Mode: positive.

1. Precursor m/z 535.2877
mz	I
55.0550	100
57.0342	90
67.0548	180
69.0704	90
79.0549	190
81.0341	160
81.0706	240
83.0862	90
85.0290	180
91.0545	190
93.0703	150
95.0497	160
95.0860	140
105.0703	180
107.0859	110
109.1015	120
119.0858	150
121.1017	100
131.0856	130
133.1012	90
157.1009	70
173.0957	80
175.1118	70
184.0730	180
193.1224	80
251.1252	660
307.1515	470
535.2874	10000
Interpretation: Likely formula C27H44O9 ([M+Na]+, ion C27H44NaO9+). (p = 0.92). Collision energy 27.5.
Peak assignments: 535.2874 C27H44NaO9+ precursor; 307.1515 C15H24NaO5+; 251.1252 C12H20NaO4+; 193.1224 C12H17O2+; 184.0730 C9H12O4+•; 175.1118 C12H15O+; 173.0957 C12H13O+; 157.1009 C12H13+; 133.1012 C10H13+; 131.0856 C10H11+; 121.1017 C9H13+; 119.0858 C9H11+; 109.1015 C8H13+; 107.0859 C8H11+; 105.0703 C8H9+; 95.0860 C7H11+; 95.0497 C6H7O+; 93.0703 C7H9+; 91.0545 C7H7+; 85.0290 C4H5O2+; 83.0862 C6H11+; 81.0706 C6H9+; 81.0341 C5H5O+; 79.0549 C6H7+; 69.0704 C5H9+; 67.0548 C5H7+; 57.0342 C3H5O+; 55.0550 C4H7+

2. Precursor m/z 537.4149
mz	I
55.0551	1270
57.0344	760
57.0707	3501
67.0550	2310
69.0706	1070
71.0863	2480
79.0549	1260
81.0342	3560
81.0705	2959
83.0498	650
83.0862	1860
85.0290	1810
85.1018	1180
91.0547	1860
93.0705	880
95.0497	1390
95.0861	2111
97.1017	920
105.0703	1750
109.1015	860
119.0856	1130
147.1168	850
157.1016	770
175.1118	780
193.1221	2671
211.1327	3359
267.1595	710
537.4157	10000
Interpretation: The ion is C32H57O6+. Class: Glycerolipids. (p = 0.93). Collision energy 27.5.
Peak assignments: 537.4157 C32H57O6+ precursor; 267.1595 C15H23O4+; 211.1327 C12H19O3+; 193.1221 C12H17O2+; 175.1118 C12H15O+; 157.1016 C12H13+; 147.1168 C11H15+; 119.0856 C9H11+; 109.1015 C8H13+; 105.0703 C8H9+; 97.1017 C7H13+; 95.0861 C7H11+; 95.0497 C6H7O+; 93.0705 C7H9+; 91.0547 C7H7+; 85.1018 C6H13+; 85.0290 C4H5O2+; 83.0862 C6H11+; 83.0498 C5H7O+; 81.0705 C6H9+; 81.0342 C5H5O+; 79.0549 C6H7+; 71.0863 C5H11+; 69.0706 C5H9+; 67.0550 C5H7+; 57.0707 C4H9+; 57.0344 C3H5O+; 55.0551 C4H7+

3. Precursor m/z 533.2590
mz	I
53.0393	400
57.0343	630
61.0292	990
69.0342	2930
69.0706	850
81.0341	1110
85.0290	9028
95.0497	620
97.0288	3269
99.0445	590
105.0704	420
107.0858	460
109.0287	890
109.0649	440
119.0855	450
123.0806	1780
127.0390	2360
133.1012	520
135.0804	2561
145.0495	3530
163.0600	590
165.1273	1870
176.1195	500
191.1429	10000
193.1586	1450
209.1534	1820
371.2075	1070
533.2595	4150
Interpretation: The ion is C25H41O12+. (p = 0.98). Collision energy 27.5.
Peak assignments: 533.2595 C25H41O12+ precursor; 371.2075 C19H31O7+; 209.1534 C13H21O2+; 193.1586 C13H21O+; 191.1429 C13H19O+; 165.1273 C11H17O+; 163.0600 C6H11O5+; 145.0495 C6H9O4+; 135.0804 C9H11O+; 133.1012 C10H13+; 127.0390 C6H7O3+; 123.0806 C8H11O+; 119.0855 C9H11+; 109.0649 C7H9O+; 109.0287 C6H5O2+; 107.0858 C8H11+; 105.0704 C8H9+; 99.0445 C5H7O2+; 97.0288 C5H5O2+; 95.0497 C6H7O+; 85.0290 C4H5O2+; 81.0341 C5H5O+; 69.0706 C5H9+; 69.0342 C4H5O+; 61.0292 C2H5O2+; 57.0343 C3H5O+; 53.0393 C4H5+

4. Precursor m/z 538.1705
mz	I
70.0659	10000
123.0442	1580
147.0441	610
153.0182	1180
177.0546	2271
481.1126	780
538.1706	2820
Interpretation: No annotation. Collision energy 27.5.

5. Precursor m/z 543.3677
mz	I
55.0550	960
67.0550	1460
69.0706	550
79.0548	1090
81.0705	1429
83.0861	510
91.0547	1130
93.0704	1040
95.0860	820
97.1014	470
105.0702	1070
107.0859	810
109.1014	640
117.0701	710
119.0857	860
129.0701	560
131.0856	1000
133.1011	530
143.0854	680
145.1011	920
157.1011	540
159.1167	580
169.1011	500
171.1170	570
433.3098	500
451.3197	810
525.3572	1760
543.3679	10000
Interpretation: The ion is C33H51O6+. (p = 0.98). Collision energy 27.5.
Peak assignments: 543.3679 C33H51O6+ precursor; 525.3572 C33H49O5+ loss of H2O; 451.3197 C30H43O3+ loss of C3H8O3; 433.3098 C30H41O2+; 171.1170 C13H15+; 169.1011 C13H13+; 159.1167 C12H15+; 157.1011 C12H13+; 145.1011 C11H13+; 143.0854 C11H11+; 133.1011 C10H13+; 131.0856 C10H11+; 129.0701 C10H9+; 119.0857 C9H11+; 117.0701 C9H9+; 109.1014 C8H13+; 107.0859 C8H11+; 105.0702 C8H9+; 97.1014 C7H13+; 95.0860 C7H11+; 93.0704 C7H9+; 91.0547 C7H7+; 83.0861 C6H11+; 81.0705 C6H9+; 79.0548 C6H7+; 69.0706 C5H9+; 67.0550 C5H7+; 55.0550 C4H7+

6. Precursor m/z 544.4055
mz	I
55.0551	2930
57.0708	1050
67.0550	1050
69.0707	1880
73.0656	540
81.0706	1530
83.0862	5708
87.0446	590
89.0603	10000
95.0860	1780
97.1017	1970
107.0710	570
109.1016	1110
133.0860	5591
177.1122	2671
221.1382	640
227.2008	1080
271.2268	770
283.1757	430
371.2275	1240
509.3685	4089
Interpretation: Likely formula C26H54O10 ([M+NH4]+, ion C26H58NO10+). (p = 0.97). Collision energy 27.5.
Chance of each structure for C26H54O10 [M+NH4]+: CCCCCCCCC(O)COCCOCCOCCOCCOCCOCCOCCOCCO, p=34%; OCCCCCCCCCCOCCOCCOCCOCCOCCOCCOCCOCCO (in silico), p=5%; none of these, p=61%
Peak assignments: 509.3685 C26H53O9+ loss of H2O + NH3; 371.2275 C16H35O9+; 283.1757 C12H27O7+; 271.2268 C16H31O3+; 227.2008 C14H27O2+; 221.1382 C10H21O5+; 177.1122 C8H17O4+; 133.0860 C6H13O3+; 109.1016 C8H13+; 107.0710 C4H11O3+; 97.1017 C7H13+; 95.0860 C7H11+; 89.0603 C4H9O2+; 87.0446 C4H7O2+; 83.0862 C6H11+; 81.0706 C6H9+; 73.0656 C4H9O+; 69.0707 C5H9+; 67.0550 C5H7+; 57.0708 C4H9+; 55.0551 C4H7+

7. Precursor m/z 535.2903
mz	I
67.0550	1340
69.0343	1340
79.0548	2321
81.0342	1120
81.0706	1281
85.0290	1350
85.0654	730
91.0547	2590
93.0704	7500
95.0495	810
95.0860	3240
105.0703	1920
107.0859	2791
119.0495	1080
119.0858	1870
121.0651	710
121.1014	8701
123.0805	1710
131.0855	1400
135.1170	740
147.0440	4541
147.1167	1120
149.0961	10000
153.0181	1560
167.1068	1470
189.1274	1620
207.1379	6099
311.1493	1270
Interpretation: The ion is C29H43O9+. (p = 0.93). Collision energy 27.5.
Peak assignments: 311.1493 C16H23O6+; 207.1379 C13H19O2+; 189.1274 C13H17O+; 167.1068 C10H15O2+; 153.0181 C7H5O4+; 149.0961 C10H13O+; 147.1167 C11H15+; 147.0440 C9H7O2+; 135.1170 C10H15+; 131.0855 C10H11+; 123.0805 C8H11O+; 121.1014 C9H13+; 121.0651 C8H9O+; 119.0858 C9H11+; 119.0495 C8H7O+; 107.0859 C8H11+; 105.0703 C8H9+; 95.0860 C7H11+; 95.0495 C6H7O+; 93.0704 C7H9+; 91.0547 C7H7+; 85.0654 C5H9O+; 85.0290 C4H5O2+; 81.0706 C6H9+; 81.0342 C5H5O+; 79.0548 C6H7+; 69.0343 C4H5O+; 67.0550 C5H7+

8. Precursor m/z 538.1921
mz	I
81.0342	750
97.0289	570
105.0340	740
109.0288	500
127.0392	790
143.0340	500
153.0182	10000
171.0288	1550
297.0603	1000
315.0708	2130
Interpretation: Likely formula C25H28O12 ([M+NH4]+, ion C25H32NO12+). (p = 0.99). Collision energy 27.5.
Chance of each structure for C25H28O12 [M+NH4]+: CC(=CCOC(=O)c1ccccc1)COC1OC(COC(=O)c2cc(O)c(O)c(O)c2)C(O)C(O)C1O (in silico), p=20%; none of these, p=80%
Peak assignments: 315.0708 C13H15O9+; 297.0603 C13H13O8+; 171.0288 C7H7O5+; 153.0182 C7H5O4+; 143.0340 C6H7O4+; 127.0392 C6H7O3+; 109.0288 C6H5O2+; 105.0340 C7H5O+; 97.0289 C5H5O2+; 81.0342 C5H5O+

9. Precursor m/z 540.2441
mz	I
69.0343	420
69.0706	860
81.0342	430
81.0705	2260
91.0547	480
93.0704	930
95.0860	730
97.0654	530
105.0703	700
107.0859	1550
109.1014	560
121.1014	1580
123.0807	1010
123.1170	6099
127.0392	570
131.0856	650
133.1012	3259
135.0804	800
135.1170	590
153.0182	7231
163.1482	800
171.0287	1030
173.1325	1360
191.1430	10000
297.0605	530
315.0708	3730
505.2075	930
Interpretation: Level 3: related to the [M+NH4]+ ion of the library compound, CC1=CC(=O)CC(C)(C)C1CCC(C)OC1OC(COC(=O)c2cc(O)c(O)c(O)c2)C(O)C(O)C1O, with -H2 (-2.0157 Da). 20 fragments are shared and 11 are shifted. So [M+NH4]+ of C26H34O11. Treat the relationship as a lead only. Collision energy 27.5.
Peak assignments: 191.1430 C13H19O+; 173.1325 C13H17+; 171.0287 C7H7O5+; 153.0182 C7H5O4+; 135.1170 C10H15+; 135.0804 C9H11O+; 133.1012 C10H13+; 131.0856 C10H11+; 127.0392 C6H7O3+; 123.1170 C9H15+; 123.0807 C8H11O+; 121.1014 C9H13+; 109.1014 C8H13+; 107.0859 C8H11+; 105.0703 C8H9+; 95.0860 C7H11+; 93.0704 C7H9+; 91.0547 C7H7+; 81.0705 C6H9+; 81.0342 C5H5O+; 69.0706 C5H9+; 69.0343 C4H5O+

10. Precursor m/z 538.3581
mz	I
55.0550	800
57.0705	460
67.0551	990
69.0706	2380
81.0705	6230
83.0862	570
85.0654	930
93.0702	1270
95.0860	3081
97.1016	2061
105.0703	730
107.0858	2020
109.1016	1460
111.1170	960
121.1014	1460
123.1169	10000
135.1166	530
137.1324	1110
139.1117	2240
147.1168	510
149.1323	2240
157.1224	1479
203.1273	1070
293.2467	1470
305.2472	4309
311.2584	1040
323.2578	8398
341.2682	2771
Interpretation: Likely formula C26H48O10 ([M+NH4]+, ion C26H52NO10+). (p = 0.93). Collision energy 27.5.
Peak assignments: 341.2682 C20H37O4+; 311.2584 C19H35O3+; 203.1273 C10H19O4+; 157.1224 C9H17O2+; 149.1323 C11H17+; 147.1168 C11H15+; 139.1117 C9H15O+; 137.1324 C10H17+; 135.1166 C10H15+; 123.1169 C9H15+; 121.1014 C9H13+; 111.1170 C8H15+; 109.1016 C8H13+; 107.0858 C8H11+; 105.0703 C8H9+; 97.1016 C7H13+; 95.0860 C7H11+; 93.0702 C7H9+; 85.0654 C5H9O+; 83.0862 C6H11+; 81.0705 C6H9+; 69.0706 C5H9+; 67.0551 C5H7+; 57.0705 C4H9+; 55.0550 C4H7+

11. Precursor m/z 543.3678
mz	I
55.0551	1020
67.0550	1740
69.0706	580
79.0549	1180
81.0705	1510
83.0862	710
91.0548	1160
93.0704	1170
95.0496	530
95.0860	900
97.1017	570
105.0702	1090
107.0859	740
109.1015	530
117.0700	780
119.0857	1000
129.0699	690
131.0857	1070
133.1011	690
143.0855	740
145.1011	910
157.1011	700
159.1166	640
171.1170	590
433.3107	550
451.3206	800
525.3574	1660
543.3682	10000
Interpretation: The ion is C33H51O6+. (p = 0.98). Collision energy 27.5.
Peak assignments: 543.3682 C33H51O6+ precursor; 525.3574 C33H49O5+ loss of H2O; 451.3206 C30H43O3+ loss of C3H8O3; 433.3107 C30H41O2+; 171.1170 C13H15+; 159.1166 C12H15+; 157.1011 C12H13+; 145.1011 C11H13+; 143.0855 C11H11+; 133.1011 C10H13+; 131.0857 C10H11+; 129.0699 C10H9+; 119.0857 C9H11+; 117.0700 C9H9+; 109.1015 C8H13+; 107.0859 C8H11+; 105.0702 C8H9+; 97.1017 C7H13+; 95.0860 C7H11+; 95.0496 C6H7O+; 93.0704 C7H9+; 91.0548 C7H7+; 83.0862 C6H11+; 81.0705 C6H9+; 79.0549 C6H7+; 69.0706 C5H9+; 67.0550 C5H7+; 55.0551 C4H7+

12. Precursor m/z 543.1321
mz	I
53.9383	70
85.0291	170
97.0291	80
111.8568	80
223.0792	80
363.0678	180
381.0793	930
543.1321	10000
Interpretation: Likely formula C21H28O15 ([M+Na]+, ion C21H28NaO15+). (p = 0.93). Collision energy 27.5.
Peak assignments: 543.1321 C21H28NaO15+ precursor; 381.0793 C15H18NaO10+; 363.0678 C15H16NaO9+; 97.0291 C5H5O2+; 85.0291 C4H5O2+

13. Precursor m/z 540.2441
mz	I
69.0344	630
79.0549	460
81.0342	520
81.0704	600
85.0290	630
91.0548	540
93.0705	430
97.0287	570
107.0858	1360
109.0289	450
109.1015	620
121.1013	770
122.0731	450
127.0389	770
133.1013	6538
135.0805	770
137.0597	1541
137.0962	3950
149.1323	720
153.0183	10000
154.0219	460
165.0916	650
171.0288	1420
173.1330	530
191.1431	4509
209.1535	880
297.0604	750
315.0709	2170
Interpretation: Likely formula C26H34O11 ([M+NH4]+, ion C26H38NO11+). (p = 0.98). Collision energy 27.5.
Peak assignments: 315.0709 C13H15O9+; 297.0604 C13H13O8+; 209.1535 C13H21O2+; 191.1431 C13H19O+; 173.1330 C13H17+; 171.0288 C7H7O5+; 165.0916 C10H13O2+; 153.0183 C7H5O4+; 149.1323 C11H17+; 137.0962 C9H13O+; 137.0597 C8H9O2+; 135.0805 C9H11O+; 133.1013 C10H13+; 127.0389 C6H7O3+; 121.1013 C9H13+; 109.1015 C8H13+; 109.0289 C6H5O2+; 107.0858 C8H11+; 97.0287 C5H5O2+; 93.0705 C7H9+; 91.0548 C7H7+; 85.0290 C4H5O2+; 81.0704 C6H9+; 81.0342 C5H5O+; 79.0549 C6H7+; 69.0344 C4H5O+

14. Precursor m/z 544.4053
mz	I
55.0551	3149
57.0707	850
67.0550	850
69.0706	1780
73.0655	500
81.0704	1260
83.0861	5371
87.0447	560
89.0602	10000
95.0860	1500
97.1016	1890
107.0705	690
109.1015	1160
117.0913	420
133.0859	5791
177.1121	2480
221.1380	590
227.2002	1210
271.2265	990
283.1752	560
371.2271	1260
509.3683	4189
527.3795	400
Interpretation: Likely formula C26H54O10 ([M+NH4]+, ion C26H58NO10+). (p = 0.97). Collision energy 27.5.
Chance of each structure for C26H54O10 [M+NH4]+: CCCCCCCCC(O)COCCOCCOCCOCCOCCOCCOCCOCCO, p=34%; OCCCCCCCCCCOCCOCCOCCOCCOCCOCCOCCOCCO (in silico), p=5%; none of these, p=61%
Peak assignments: 527.3795 C26H55O10+ loss of NH3; 509.3683 C26H53O9+ loss of H2O + NH3; 371.2271 C16H35O9+; 283.1752 C12H27O7+; 271.2265 C16H31O3+; 227.2002 C14H27O2+; 221.1380 C10H21O5+; 177.1121 C8H17O4+; 133.0859 C6H13O3+; 117.0913 C6H13O2+; 109.1015 C8H13+; 107.0705 C4H11O3+; 97.1016 C7H13+; 95.0860 C7H11+; 89.0602 C4H9O2+; 87.0447 C4H7O2+; 83.0861 C6H11+; 81.0704 C6H9+; 73.0655 C4H9O+; 69.0706 C5H9+; 67.0550 C5H7+; 57.0707 C4H9+; 55.0551 C4H7+

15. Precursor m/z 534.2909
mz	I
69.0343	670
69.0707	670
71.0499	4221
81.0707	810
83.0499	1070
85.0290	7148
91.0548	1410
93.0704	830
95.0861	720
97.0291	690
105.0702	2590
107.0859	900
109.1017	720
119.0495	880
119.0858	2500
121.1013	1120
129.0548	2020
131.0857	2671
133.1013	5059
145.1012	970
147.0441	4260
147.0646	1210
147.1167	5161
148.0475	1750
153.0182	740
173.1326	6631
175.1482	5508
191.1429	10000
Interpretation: Likely formula C25H40O11 ([M+NH4]+, ion C25H44NO11+). (p = 0.95). Collision energy 27.5.
Peak assignments: 191.1429 C13H19O+; 175.1482 C13H19+; 173.1326 C13H17+; 153.0182 C7H5O4+; 147.1167 C11H15+; 147.0646 C6H11O4+; 147.0441 C9H7O2+; 145.1012 C11H13+; 133.1013 C10H13+; 131.0857 C10H11+; 129.0548 C6H9O3+; 121.1013 C9H13+; 119.0858 C9H11+; 119.0495 C8H7O+; 109.1017 C8H13+; 107.0859 C8H11+; 105.0702 C8H9+; 97.0291 C5H5O2+; 95.0861 C7H11+; 93.0704 C7H9+; 91.0548 C7H7+; 85.0290 C4H5O2+; 83.0499 C5H7O+; 81.0707 C6H9+; 71.0499 C4H7O+; 69.0707 C5H9+; 69.0343 C4H5O+

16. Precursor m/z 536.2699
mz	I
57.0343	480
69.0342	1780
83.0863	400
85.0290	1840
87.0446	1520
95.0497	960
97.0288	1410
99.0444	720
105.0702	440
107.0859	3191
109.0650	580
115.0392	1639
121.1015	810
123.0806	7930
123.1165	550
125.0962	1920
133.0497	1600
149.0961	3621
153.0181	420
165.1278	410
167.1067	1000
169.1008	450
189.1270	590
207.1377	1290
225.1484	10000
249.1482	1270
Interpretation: Likely formula C24H38O12 ([M+NH4]+, ion C24H42NO12+). (p = 0.99). Collision energy 27.5.
Chance of each structure for C24H38O12 [M+NH4]+: CC(=O)C=CC12OC1(C)CC(OC1OC(COC3OCC(O)(CO)C3O)C(O)C(O)C1O)CC2(C)C, p=23%; CC(=O)C=CC12OC(CC1(C)C)CC2(C)OC1OC(COC2OCC(O)(CO)C2O)C(O)C(O)C1O (in silico), p=3%; none of these, p=74%
Peak assignments: 249.1482 C15H21O3+; 225.1484 C13H21O3+; 207.1377 C13H19O2+; 189.1270 C13H17O+; 169.1008 C13H13+; 167.1067 C10H15O2+; 165.1278 C11H17O+; 153.0181 C7H5O4+; 149.0961 C10H13O+; 133.0497 C5H9O4+; 125.0962 C8H13O+; 123.1165 C9H15+; 123.0806 C8H11O+; 121.1015 C9H13+; 115.0392 C5H7O3+; 109.0650 C7H9O+; 107.0859 C8H11+; 105.0702 C8H9+; 99.0444 C5H7O2+; 97.0288 C5H5O2+; 95.0497 C6H7O+; 87.0446 C4H7O2+; 85.0290 C4H5O2+; 83.0863 C6H11+; 69.0342 C4H5O+; 57.0343 C3H5O+

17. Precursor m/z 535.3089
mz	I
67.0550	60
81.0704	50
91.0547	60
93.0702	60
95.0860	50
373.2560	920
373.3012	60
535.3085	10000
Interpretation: Likely formula C24H48O11 ([M+Na]+, ion C24H48NaO11+). (p = 0.95). Collision energy 27.5.
Peak assignments: 535.3085 C24H48NaO11+ precursor; 373.2560 C18H38NaO6+; 95.0860 C7H11+; 93.0702 C7H9+; 91.0547 C7H7+; 81.0704 C6H9+; 67.0550 C5H7+

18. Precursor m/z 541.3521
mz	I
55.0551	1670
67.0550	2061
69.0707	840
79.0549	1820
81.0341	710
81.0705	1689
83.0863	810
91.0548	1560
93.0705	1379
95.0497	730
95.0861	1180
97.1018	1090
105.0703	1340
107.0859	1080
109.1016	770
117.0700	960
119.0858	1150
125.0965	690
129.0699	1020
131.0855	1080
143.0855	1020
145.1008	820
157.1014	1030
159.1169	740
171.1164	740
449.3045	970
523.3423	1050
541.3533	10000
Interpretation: The ion is C33H49O6+. (p = 0.94). Collision energy 27.5.
Peak assignments: 541.3533 C33H49O6+ precursor; 523.3423 C33H47O5+ loss of H2O; 449.3045 C30H41O3+ loss of C3H8O3; 171.1164 C13H15+; 159.1169 C12H15+; 157.1014 C12H13+; 145.1008 C11H13+; 143.0855 C11H11+; 131.0855 C10H11+; 129.0699 C10H9+; 125.0965 C8H13O+; 119.0858 C9H11+; 117.0700 C9H9+; 109.1016 C8H13+; 107.0859 C8H11+; 105.0703 C8H9+; 97.1018 C7H13+; 95.0861 C7H11+; 95.0497 C6H7O+; 93.0705 C7H9+; 91.0548 C7H7+; 83.0863 C6H11+; 81.0705 C6H9+; 81.0341 C5H5O+; 79.0549 C6H7+; 69.0707 C5H9+; 67.0550 C5H7+; 55.0551 C4H7+

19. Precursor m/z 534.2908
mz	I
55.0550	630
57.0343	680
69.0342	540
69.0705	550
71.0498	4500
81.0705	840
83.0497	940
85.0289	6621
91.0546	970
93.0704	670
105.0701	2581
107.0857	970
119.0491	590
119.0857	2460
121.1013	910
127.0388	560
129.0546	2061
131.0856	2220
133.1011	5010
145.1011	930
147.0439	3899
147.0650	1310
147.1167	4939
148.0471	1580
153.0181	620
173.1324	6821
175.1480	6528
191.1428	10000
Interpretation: Likely formula C25H40O11 ([M+NH4]+, ion C25H44NO11+). (p = 0.95). Collision energy 27.5.
Peak assignments: 191.1428 C13H19O+; 175.1480 C13H19+; 173.1324 C13H17+; 153.0181 C7H5O4+; 147.1167 C11H15+; 147.0650 C6H11O4+; 147.0439 C9H7O2+; 145.1011 C11H13+; 133.1011 C10H13+; 131.0856 C10H11+; 129.0546 C6H9O3+; 127.0388 C6H7O3+; 121.1013 C9H13+; 119.0857 C9H11+; 119.0491 C8H7O+; 107.0857 C8H11+; 105.0701 C8H9+; 93.0704 C7H9+; 91.0546 C7H7+; 85.0289 C4H5O2+; 83.0497 C5H7O+; 81.0705 C6H9+; 71.0498 C4H7O+; 69.0705 C5H9+; 69.0342 C4H5O+; 57.0343 C3H5O+; 55.0550 C4H7+

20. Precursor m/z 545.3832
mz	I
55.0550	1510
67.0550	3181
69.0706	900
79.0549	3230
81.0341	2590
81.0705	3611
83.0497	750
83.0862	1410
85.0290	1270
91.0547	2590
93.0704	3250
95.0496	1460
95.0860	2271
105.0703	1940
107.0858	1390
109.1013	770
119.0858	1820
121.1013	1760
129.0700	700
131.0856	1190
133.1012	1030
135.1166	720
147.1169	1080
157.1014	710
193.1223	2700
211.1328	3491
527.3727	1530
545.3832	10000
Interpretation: The ion is C33H53O6+. (p = 0.94). Collision energy 27.5.
Peak assignments: 545.3832 C33H53O6+ precursor; 527.3727 C33H51O5+ loss of H2O; 211.1328 C12H19O3+; 193.1223 C12H17O2+; 157.1014 C12H13+; 147.1169 C11H15+; 135.1166 C10H15+; 133.1012 C10H13+; 131.0856 C10H11+; 129.0700 C10H9+; 121.1013 C9H13+; 119.0858 C9H11+; 109.1013 C8H13+; 107.0858 C8H11+; 105.0703 C8H9+; 95.0860 C7H11+; 95.0496 C6H7O+; 93.0704 C7H9+; 91.0547 C7H7+; 85.0290 C4H5O2+; 83.0862 C6H11+; 83.0497 C5H7O+; 81.0705 C6H9+; 81.0341 C5H5O+; 79.0549 C6H7+; 69.0706 C5H9+; 67.0550 C5H7+; 55.0550 C4H7+

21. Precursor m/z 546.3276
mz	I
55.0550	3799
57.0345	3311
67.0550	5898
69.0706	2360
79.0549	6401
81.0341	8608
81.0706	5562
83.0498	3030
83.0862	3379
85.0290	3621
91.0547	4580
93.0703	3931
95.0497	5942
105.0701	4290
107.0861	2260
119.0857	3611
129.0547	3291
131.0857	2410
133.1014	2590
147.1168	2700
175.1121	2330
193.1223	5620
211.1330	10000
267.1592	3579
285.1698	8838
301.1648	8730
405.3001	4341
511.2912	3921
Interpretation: Likely formula C27H44O10 ([M+NH4]+, ion C27H48NO10+). (p = 0.96). Collision energy 27.5.
Peak assignments: 511.2912 C27H43O9+ loss of H2O + NH3; 405.3001 C25H41O4+; 301.1648 C15H25O6+; 285.1698 C15H25O5+; 267.1592 C15H23O4+; 211.1330 C12H19O3+; 193.1223 C12H17O2+; 175.1121 C12H15O+; 147.1168 C11H15+; 133.1014 C10H13+; 131.0857 C10H11+; 129.0547 C6H9O3+; 119.0857 C9H11+; 107.0861 C8H11+; 105.0701 C8H9+; 95.0497 C6H7O+; 93.0703 C7H9+; 91.0547 C7H7+; 85.0290 C4H5O2+; 83.0862 C6H11+; 83.0498 C5H7O+; 81.0706 C6H9+; 81.0341 C5H5O+; 79.0549 C6H7+; 69.0706 C5H9+; 67.0550 C5H7+; 57.0345 C3H5O+; 55.0550 C4H7+

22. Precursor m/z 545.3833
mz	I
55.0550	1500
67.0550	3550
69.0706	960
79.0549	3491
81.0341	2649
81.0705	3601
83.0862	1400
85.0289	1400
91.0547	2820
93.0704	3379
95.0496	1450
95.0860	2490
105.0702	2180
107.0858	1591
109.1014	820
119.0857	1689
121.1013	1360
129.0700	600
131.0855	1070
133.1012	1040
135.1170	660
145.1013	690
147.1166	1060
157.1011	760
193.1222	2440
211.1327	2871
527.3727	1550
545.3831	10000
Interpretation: The ion is C33H53O6+. (p = 0.94). Collision energy 27.5.
Peak assignments: 545.3831 C33H53O6+ precursor; 527.3727 C33H51O5+ loss of H2O; 211.1327 C12H19O3+; 193.1222 C12H17O2+; 157.1011 C12H13+; 147.1166 C11H15+; 145.1013 C11H13+; 135.1170 C10H15+; 133.1012 C10H13+; 131.0855 C10H11+; 129.0700 C10H9+; 121.1013 C9H13+; 119.0857 C9H11+; 109.1014 C8H13+; 107.0858 C8H11+; 105.0702 C8H9+; 95.0860 C7H11+; 95.0496 C6H7O+; 93.0704 C7H9+; 91.0547 C7H7+; 85.0289 C4H5O2+; 83.0862 C6H11+; 81.0705 C6H9+; 81.0341 C5H5O+; 79.0549 C6H7+; 69.0706 C5H9+; 67.0550 C5H7+; 55.0550 C4H7+

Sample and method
Study organism: Vernicia fordii
Instrument: Q Exactive
Study: Reference metabolome of Vernicia fordii, several tissues, redundant spectra removed
